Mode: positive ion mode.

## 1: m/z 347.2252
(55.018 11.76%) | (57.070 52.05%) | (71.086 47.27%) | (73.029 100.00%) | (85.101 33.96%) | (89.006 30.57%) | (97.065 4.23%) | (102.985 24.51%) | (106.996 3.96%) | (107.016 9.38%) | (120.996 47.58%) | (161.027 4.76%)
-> Tentative composition C18H35O4S+. Retention 6.3 min.
Fragment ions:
- m/z 55.018 C3H3O+
- m/z 57.070 C4H9+
- m/z 71.086 C5H11+
- m/z 73.029 C3H5O2+
- m/z 85.101 C6H13+
- m/z 89.006 C3H5OS+
- m/z 97.065 C6H9O+
- m/z 102.985 C3H3O2S+
- m/z 107.016 C3H7O2S+
- m/z 120.996 C3H5O3S+
- m/z 161.027 C6H9O3S+

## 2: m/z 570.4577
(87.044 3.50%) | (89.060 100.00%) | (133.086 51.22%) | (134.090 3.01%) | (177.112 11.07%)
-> Ion C29H64NO9+, likely [M+NH4]+ of C29H60O9; structure open. Retention 6.7 min.
Fragment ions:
- m/z 89.060 C4H9O2+
- m/z 133.086 C6H13O3+
- m/z 177.112 C8H17O4+
Candidates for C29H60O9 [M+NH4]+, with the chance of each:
- CCCCCCCCCCCC(C)OCCOCCOCCOCCOCCOCCOCCOCCO, p=0.26
- CCCCCCCCCCCCCOCCOCCOCCOCCOCCOCCOCCOCCO, p=0.14
- CCCCCCCCCCC(CC)OCCOCCOCCOCCOCCOCCOCCOCCO (in silico), p=0.04
- CCCCCCC(CCCCCC)OCCOCCOCCOCCOCCOCCOCCOCCO (in silico), p=0.03
- not listed, p=0.53

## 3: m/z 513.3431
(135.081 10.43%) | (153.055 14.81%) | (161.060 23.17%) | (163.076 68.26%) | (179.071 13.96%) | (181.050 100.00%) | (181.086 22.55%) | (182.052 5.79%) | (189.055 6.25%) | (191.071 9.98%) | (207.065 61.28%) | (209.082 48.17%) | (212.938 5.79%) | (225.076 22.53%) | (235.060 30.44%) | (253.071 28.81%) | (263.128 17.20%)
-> Ion formula C28H49O8+; adduct and structure open. Retention 7.7 min.
Fragment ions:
- m/z 135.081 C9H11O+
- m/z 153.055 C8H9O3+
- m/z 161.060 C10H9O2+
- m/z 163.076 C10H11O2+
- m/z 179.071 C10H11O3+
- m/z 181.050 C9H9O4+
- m/z 181.086 C10H13O3+
- m/z 189.055 C11H9O3+
- m/z 191.071 C11H11O3+
- m/z 207.065 C11H11O4+
- m/z 209.082 C11H13O4+
- m/z 225.076 C11H13O5+
- m/z 235.060 C12H11O5+
- m/z 253.071 C12H13O6+
- m/z 263.128 C15H19O4+

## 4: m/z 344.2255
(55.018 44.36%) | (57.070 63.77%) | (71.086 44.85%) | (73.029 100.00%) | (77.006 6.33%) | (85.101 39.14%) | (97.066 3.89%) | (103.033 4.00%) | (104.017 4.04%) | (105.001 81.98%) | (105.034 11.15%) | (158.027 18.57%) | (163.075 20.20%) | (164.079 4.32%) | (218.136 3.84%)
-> Ion C18H34NO3S+, likely [M+H]+ of C18H33NO3S; structure open. Retention 6.3 min.
Fragment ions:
- m/z 55.018 C3H3O+
- m/z 57.070 C4H9+
- m/z 71.086 C5H11+
- m/z 73.029 C3H5O2+
- m/z 77.006 C2H5OS+
- m/z 85.101 C6H13+
- m/z 104.017 C3H6NOS+
- m/z 105.001 C3H5O2S+
- m/z 105.034 C7H5O+
- m/z 158.027 C6H8NO2S+
- m/z 163.075 C10H11O2+
Candidates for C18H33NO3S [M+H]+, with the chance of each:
- CCCCCCCCCCCCOC(=O)CCS(=O)CCC#N (in silico), p=0.15
- not listed, p=0.85

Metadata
Organism or sample type: Homo sapiens
Acquired on: Q Exactive
Preparation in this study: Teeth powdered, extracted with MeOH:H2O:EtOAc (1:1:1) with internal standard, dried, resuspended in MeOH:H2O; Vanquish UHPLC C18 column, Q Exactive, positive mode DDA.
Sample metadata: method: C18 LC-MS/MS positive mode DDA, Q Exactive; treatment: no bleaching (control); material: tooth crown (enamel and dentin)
Data set: phase 3 300 human teeth samples
Tags: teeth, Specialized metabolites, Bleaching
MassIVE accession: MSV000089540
